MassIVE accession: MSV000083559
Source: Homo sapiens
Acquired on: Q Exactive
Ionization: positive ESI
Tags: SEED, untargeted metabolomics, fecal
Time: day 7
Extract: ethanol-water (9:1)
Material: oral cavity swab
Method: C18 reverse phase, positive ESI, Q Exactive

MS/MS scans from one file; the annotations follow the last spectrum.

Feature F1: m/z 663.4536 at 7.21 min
57.034 = 0.04, 57.070 = 0.25, 59.050 = 0.20, 87.044 = 0.10, 117.091 = 0.04, 147.117 = 0.03, 327.078 = 0.24 (C18H16O4P+), 328.082 = 0.04, 383.141 = 0.39 (C22H24O4P+), 384.142 = 0.08, 439.203 = 0.56 (C26H32O4P+), 440.206 = 0.13, 495.265 = 1.00 (C30H40O4P+), 496.269 = 0.28, 551.329 = 0.43 (C34H48O4P+), 552.332 = 0.18, 607.392 = 0.27 (C38H56O4P+ (C4H8 lost)), 608.397 = 0.10, 663.454 = 0.05 (precursor)
Feature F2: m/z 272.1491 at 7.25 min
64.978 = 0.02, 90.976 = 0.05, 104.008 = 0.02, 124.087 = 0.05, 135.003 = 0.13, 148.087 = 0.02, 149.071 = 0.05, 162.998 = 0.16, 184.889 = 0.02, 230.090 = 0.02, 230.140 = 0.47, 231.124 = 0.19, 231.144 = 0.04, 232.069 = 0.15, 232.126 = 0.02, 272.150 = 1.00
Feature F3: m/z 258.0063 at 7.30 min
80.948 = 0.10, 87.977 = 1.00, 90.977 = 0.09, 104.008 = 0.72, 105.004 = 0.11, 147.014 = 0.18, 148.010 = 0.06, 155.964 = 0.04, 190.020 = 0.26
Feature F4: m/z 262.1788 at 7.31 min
57.070 = 0.06 (C4H9+), 58.066 = 0.23 (C3H8N+), 59.061 = 0.03, 63.060 = 0.01, 87.031 = 0.01, 90.977 = 0.02, 107.084 = 0.01, 123.044 = 0.01 (C7H7O2+), 124.087 = 0.01, 142.863 = 0.01, 161.097 = 0.02 (C11H13O+), 189.091 = 0.07 (C12H13O2+ (C4H11N lost)), 204.114 = 0.02, 245.153 = 0.02 (C16H21O2+ (NH3 lost)), 262.180 = 1.00 (precursor)
Feature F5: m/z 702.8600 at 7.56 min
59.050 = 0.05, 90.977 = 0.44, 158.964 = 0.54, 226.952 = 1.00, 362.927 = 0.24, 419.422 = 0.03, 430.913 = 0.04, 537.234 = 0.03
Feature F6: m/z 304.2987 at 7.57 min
58.066 = 0.16 (C3H8N+), 59.061 = 0.03, 64.978 = 0.02, 87.977 = 0.10, 89.023 = 0.01, 91.054 = 0.47 (C7H7+), 92.058 = 0.03, 101.071 = 0.10, 104.008 = 0.03, 113.060 = 0.02, 151.879 = 0.02, 168.038 = 0.03, 170.030 = 0.10, 190.020 = 0.09, 212.237 = 0.27 (C14H30N+ (C7H8 lost)), 213.241 = 0.03, 240.212 = 0.02, 304.299 = 1.00 (precursor)
Feature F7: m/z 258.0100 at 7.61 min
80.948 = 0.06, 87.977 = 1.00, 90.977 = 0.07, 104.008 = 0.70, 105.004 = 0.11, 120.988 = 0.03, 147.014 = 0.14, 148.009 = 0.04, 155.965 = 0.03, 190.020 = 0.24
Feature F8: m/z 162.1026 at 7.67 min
54.034 = 0.01 (C3H4N+), 81.045 = 0.01 (C4H5N2+ (C5H7N lost)), 82.053 = 0.01, 90.977 = 0.04, 94.065 = 0.01 (C6H8N+ (C3H4N2 lost)), 95.060 = 0.01 (C5H7N2+ (C4H5N lost)), 105.034 = 0.03, 121.076 = 0.03 (C7H9N2+ (C2H3N lost)), 122.071 = 0.07 (C6H8N3+ (C3H4 lost)), 122.084 = 0.02 (C7H10N2+•), 122.096 = 0.01 (C8H12N+ (CN2 lost)), 123.079 = 0.03 (C6H9N3+•), 135.092 = 0.01 (C8H11N2+ (HCN lost)), 136.087 = 0.02 (C7H10N3+ (C2H2 lost)), 140.082 = 0.03, 145.076 = 0.01 (C9H9N2+ (NH3 lost)), 146.071 = 0.01 (C8H8N3+ (CH4 lost)), 147.079 = 0.01 (C8H9N3+•), 162.103 = 1.00 (precursor)
Feature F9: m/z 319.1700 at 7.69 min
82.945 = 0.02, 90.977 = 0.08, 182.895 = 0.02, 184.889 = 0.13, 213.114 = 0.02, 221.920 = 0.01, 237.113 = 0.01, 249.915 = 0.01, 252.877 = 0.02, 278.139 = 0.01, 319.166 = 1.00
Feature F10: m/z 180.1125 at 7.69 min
56.050 = 0.12 (C3H6N+), 59.061 = 0.14 (C2H7N2+), 97.076 = 0.25 (C5H9N2+ (C4H5NO lost)), 109.076 = 0.09 (C6H9N2+ (C3H5NO lost)), 116.972 = 0.10, 120.052 = 0.10, 121.064 = 0.27 (C8H9O+ (CH5N3 lost)), 121.076 = 0.17 (C7H9N2+ (C2H5NO lost)), 122.096 = 0.09 (C8H12N+ (CH2N2O lost)), 123.091 = 0.10 (C7H11N2+ (C2H3NO lost)), 125.082 = 0.09, 137.107 = 0.11 (C8H13N2+ (HNCO lost)), 138.102 = 0.50 (C7H12N3+ (C2H2O lost)), 138.993 = 0.17, 139.086 = 0.18 (C7H11N2O+ (C2H3N lost)), 139.097 = 0.22, 139.123 = 0.14, 140.991 = 0.12, 162.102 = 0.17 (C9H12N3+ (H2O lost)), 163.086 = 0.10 (C9H11N2O+ (NH3 lost)), 164.082 = 0.10 (C8H10N3O+ (CH4 lost)), 180.113 = 1.00 (precursor)
Feature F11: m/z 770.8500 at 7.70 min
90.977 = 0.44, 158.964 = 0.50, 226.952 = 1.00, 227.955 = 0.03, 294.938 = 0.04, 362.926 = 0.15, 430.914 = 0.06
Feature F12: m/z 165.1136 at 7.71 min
59.061 = 0.05 (C2H7N2+), 81.042 = 0.04, 83.060 = 0.27 (C4H7N2+ (C4H6N2 lost)), 107.060 = 0.45 (C6H7N2+ (C2H6N2 lost)), 123.092 = 0.04, 124.087 = 1.00 (C6H10N3+ (C2H3N lost)), 125.071 = 0.09, 125.082 = 0.25 (C5H9N4+ (C3H4 lost)), 148.087 = 0.70 (C8H10N3+ (NH3 lost)), 149.082 = 0.04 (C7H9N4+ (CH4 lost)), 149.091 = 0.05, 165.114 = 0.59 (precursor)
Feature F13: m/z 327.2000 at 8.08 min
73.029 = 0.33 (C3H5O2+), 87.044 = 0.08 (C4H7O2+), 89.060 = 1.00 (C4H9O2+), 98.984 = 0.07, 120.010 = 0.03, 133.086 = 0.61 (C6H13O3+), 177.112 = 0.08 (C8H17O4+), 186.977 = 0.03, 208.883 = 0.04, 236.877 = 0.05, 243.212 = 0.04, 262.878 = 0.06, 263.904 = 0.06, 264.873 = 0.08, 280.885 = 0.05, 282.884 = 0.06, 283.174 = 0.32 (C12H27O7+ (C2H4O lost)), 303.923 = 0.05
Feature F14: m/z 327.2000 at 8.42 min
58.995 = 0.03, 65.985 = 0.03, 73.029 = 0.21 (C3H5O2+), 87.044 = 0.08 (C4H7O2+), 89.060 = 1.00 (C4H9O2+), 98.984 = 0.06, 133.086 = 0.60 (C6H13O3+), 177.112 = 0.08 (C8H17O4+), 199.886 = 0.04, 262.877 = 0.05, 264.873 = 0.04, 269.811 = 0.03, 282.884 = 0.04, 283.174 = 0.32 (C12H27O7+ (C2H4O lost)), 327.200 = 0.04 (precursor)

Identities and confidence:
F1 (663.4536): Tentative: Tris(2,4-di-tert-butylphenyl)phosphate (C42H63O4P, [M+H]+), CC(C)(C)c1ccc(OP(=O)(Oc2ccc(C(C)(C)C)cc2C(C)(C)C)Oc2ccc(C(C)(C)C)cc2C(C)(C)C)c(C(C)(C)C)c1, or a close isomer. (Organic acids and derivatives > Organic phosphoric acids and derivatives)
F2 (272.1491): Unknown.
F3 (258.0063): No confident match or formula.
F4 (262.1788): Ion formula C16H24NO2+; adduct and structure open. Confidence 1.00.
F5 (702.8600): Unassigned.
F6 (304.2987): Benzododecinium, CCCCCCCCCCCC[N+](C)(C)Cc1ccccc1 or a close isomer (C21H38N, [M]+). Class: Benzene and substituted derivatives.
Possible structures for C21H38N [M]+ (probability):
Benzododecinium, CCCCCCCCCCCC[N+](C)(C)Cc1ccccc1: 95%
none of these: 5%
F7 (258.0100): Unassigned.
F8 (162.1026): Ion formula C9H12N3+; adduct and structure open.
F9 (319.1700): Unassigned.
F10 (180.1125): Ion formula C9H14N3O+; adduct and structure open. Confidence 0.99.
F11 (770.8500): Unassigned.
F12 (165.1136): Ion formula C8H13N4+; adduct and structure open. Confidence 1.00.
F13 (327.2000): heptaethylene glycol, OCCOCCOCCOCCOCCOCCOCCO or a close isomer (C14H30O8, [M+H]+). Class: Organooxygen compounds.
Possible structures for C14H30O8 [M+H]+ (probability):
heptaethylene glycol, OCCOCCOCCOCCOCCOCCOCCO: 49%
none of these: 51%
F14 (327.2000): heptaethylene glycol, OCCOCCOCCOCCOCCOCCOCCO or a close isomer (C14H30O8, [M+H]+). Class: Organooxygen compounds.
Possible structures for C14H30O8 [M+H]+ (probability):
heptaethylene glycol, OCCOCCOCCOCCOCCOCCOCCO: 49%
none of these: 51%
